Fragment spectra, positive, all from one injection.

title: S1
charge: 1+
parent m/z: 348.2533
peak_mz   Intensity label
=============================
91.054    1000      C7H7+
213.149   264       C12H21O3+ (loss of C9H13N)
348.254   224       C21H34NO3+ (precursor)
256.191   208       C14H26NO3+ (loss of C7H8)
97.065    59        C6H9O+
195.138   38
136.062   31
136.111   28
71.049    23
172.156   22
$$$$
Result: C21H34NO3+; most likely C21H34NO3 as [M]+. No structure assigned. Class: Benzene and substituted derivatives. tR 5.5 min.

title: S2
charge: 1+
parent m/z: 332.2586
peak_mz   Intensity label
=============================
91.054    1000      C7H7+
240.197   262
332.260   208       C21H34NO2+ (precursor)
81.070    30
$$$$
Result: Ion formula C21H34NO2+; adduct and structure open. Class: Benzene and substituted derivatives. tR 5.5 min.

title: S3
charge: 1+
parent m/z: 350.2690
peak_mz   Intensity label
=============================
91.054    1000      C7H7+
350.270   272       C21H36NO3+ (precursor)
258.207   203       C14H28NO3+ (loss of C7H8)
198.857   28
121.117   28
185.009   23
157.101   22
103.888   22
$$$$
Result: Ion formula C21H36NO3+; adduct and structure open. tR 5.5 min.

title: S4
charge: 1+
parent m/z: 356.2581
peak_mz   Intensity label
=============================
91.054    1000      C7H7+
356.259   365       C23H34NO2+ (precursor)
264.197   306
221.155   142
151.075   99        C9H11O2+
123.080   81        C8H11O+
141.091   57        C8H13O2+
73.028    48        C3H5O2+
69.972    44
241.102   43
$$$$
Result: Ion formula C23H34NO2+; adduct and structure open. tR 5.5 min.

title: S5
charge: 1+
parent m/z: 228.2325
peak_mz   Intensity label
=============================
228.232   1000      C14H30NO+ (precursor)
86.096    202       C5H12N+ (loss of C9H18O)
55.054    188       C4H7+ (loss of C10H23NO)
69.070    168       C5H9+ (loss of C9H21NO)
86.060    145       C4H8NO+ (loss of C10H22)
87.099    140
57.070    127       C4H9+ (loss of C10H21NO)
95.085    124       C7H11+ (loss of C7H19NO)
81.070    121       C6H9+ (loss of C8H21NO)
67.054    105       C5H7+ (loss of C9H23NO)
83.085    94        C6H11+ (loss of C8H19NO)
71.049    85        C4H7O+ (loss of C10H23N)
109.101   62        C8H13+ (loss of C6H17NO)
87.063    57
$$$$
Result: C14H30NO+; most likely C14H29NO as [M+H]+. No structure assigned. tR 5.5 min.

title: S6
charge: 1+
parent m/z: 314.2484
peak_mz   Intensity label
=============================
91.054    1000      C7H7+
222.186   160       C14H24NO+ (loss of C7H8)
58.065    144       C3H8N+
314.249   122       C21H32NO+ (precursor)
$$$$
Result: Ion formula C21H32NO+; adduct and structure open. tR 5.5 min.

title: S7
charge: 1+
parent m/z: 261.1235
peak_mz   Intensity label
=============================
120.081   1000      C8H10N+ (loss of C6H7NO3)
70.065    326       C4H8N+ (loss of C10H9NO3)
86.060    322       C4H8NO+ (loss of C10H9NO2)
136.076   268       C8H10NO+ (loss of C6H7NO2)
68.049    174       C4H6N+ (loss of C10H11NO3)
114.055   134       C5H8NO2+ (loss of C9H9NO)
107.049   122       C7H7O+ (loss of C7H10N2O2)
98.060    90        C5H8NO+ (loss of C9H9NO2)
165.048   56
261.125   54        C14H17N2O3+ (precursor)
170.069   36
91.054    36
155.082   36
113.071   28
$$$$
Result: Ion formula C14H17N2O3+; adduct and structure open. Class: Carboxylic acids and derivatives. tR 5.6 min.

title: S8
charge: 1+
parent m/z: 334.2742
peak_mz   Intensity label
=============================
91.054    1000      C7H7+
334.274   263       C21H36NO2+ (precursor)
111.080   204       C7H11O+
242.212   128       C14H28NO2+ (loss of C7H8)
226.217   109       C14H28NO+ (loss of C7H8O)
214.098   84
71.049    59        C4H7O+
81.070    55        C6H9+
163.148   54        C12H19+ (loss of C9H17NO2)
197.915   48
$$$$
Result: C21H36NO2+; most likely C21H36NO2 as [M]+. No structure assigned. tR 5.6 min.
Chance of each structure for C21H36NO2 [M]+: 23% C[N+](C)(CCCCCCCCCCCC(=O)O)Cc1ccccc1 (in silico); 77% other

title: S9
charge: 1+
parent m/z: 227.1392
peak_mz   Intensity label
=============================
86.096    1000      C5H12N+ (loss of C6H7NO3)
86.060    711       C4H8NO+ (loss of C7H11NO2)
68.049    437       C4H6N+ (loss of C7H13NO3)
114.055   209       C5H8NO2+ (loss of C6H11NO)
227.139   155       C11H19N2O3+ (precursor)
70.065    108       C4H8N+ (loss of C7H11NO3)
153.139   86        C9H17N2+ (loss of C2H2O3)
136.112   69        C9H14N+ (loss of C2H5NO3)
114.091   62        C6H12NO+ (loss of C5H7NO2)
72.044    60        C3H6NO+ (loss of C8H13NO2)
69.070    46        C5H9+ (loss of C6H10N2O3)
67.054    40        C5H7+ (loss of C6H12N2O3)
55.054    40
181.134   40        C10H17N2O+ (loss of CH2O2)
$$$$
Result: Tentative: cyclo(L-Leu-L-4-Hyp) (C11H18N2O3, [M+H]+), CC(C)CC1NC(=O)C2CC(O)CN2C1=O, or a close isomer. (Organic acids and derivatives > Carboxylic acids and derivatives). tR 5.6 min.

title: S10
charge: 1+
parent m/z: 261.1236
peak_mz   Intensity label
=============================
120.081   1000      C8H10N+ (loss of C6H7NO3)
86.060    301       C4H8NO+ (loss of C10H9NO2)
70.065    265       C4H8N+ (loss of C10H9NO3)
136.076   233       C8H10NO+ (loss of C6H7NO2)
68.049    167       C4H6N+ (loss of C10H11NO3)
114.055   136       C5H8NO2+ (loss of C9H9NO)
107.049   133       C7H7O+ (loss of C7H10N2O2)
98.060    90        C5H8NO+ (loss of C9H9NO2)
261.124   64        C14H17N2O3+ (precursor)
58.065    49        C3H8N+
170.069   43
165.049   41
155.081   32
233.129   27
$$$$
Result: C14H17N2O3+; most likely C14H16N2O3 as [M+H]+. No structure assigned. Class: Carboxylic acids and derivatives. tR 5.6 min.
Chance of each structure for C14H16N2O3 [M+H]+: 30% cyclo(Phe-4-Hyp), O=C1C(Cc2ccccc2)N=C(O)C2CC(O)CN12; 27% cyclo(tyrosyl-prolyl), O=C1NC(Cc2ccc(O)cc2)C(=O)N2CCCC12; 9% cyclo(-L-Phe-D-6-Hyp), O=C1C(Cc2ccccc2)N=C(O)C2(O)CCCN12; 3% O=C1NC(Cc2ccccc2)C(=O)N2CCC(O)C12; 31% other

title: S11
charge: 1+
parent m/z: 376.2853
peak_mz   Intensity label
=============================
91.054    1000      C7H7+
376.286   201       C23H38NO3+ (precursor)
223.170   181
97.065    170       C6H9O+
284.223   141
284.187   96
119.086   71        C9H11+
109.128   56
73.889    51
362.725   48
203.135   48
$$$$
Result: Ion formula C23H38NO3+; adduct and structure open. tR 5.6 min.

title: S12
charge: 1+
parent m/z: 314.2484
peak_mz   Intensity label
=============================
91.054    1000      C7H7+
222.186   146
314.249   139       C21H32NO+ (precursor)
58.065    138       C3H8N+
$$$$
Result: Ion formula C21H32NO+; adduct and structure open. tR 5.7 min.

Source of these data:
Species: Escherichia coli
Acquired on: Orbitrap ID-X
Method: Orbitrap ID-X LC-MS/MS
Extract: butanol
Data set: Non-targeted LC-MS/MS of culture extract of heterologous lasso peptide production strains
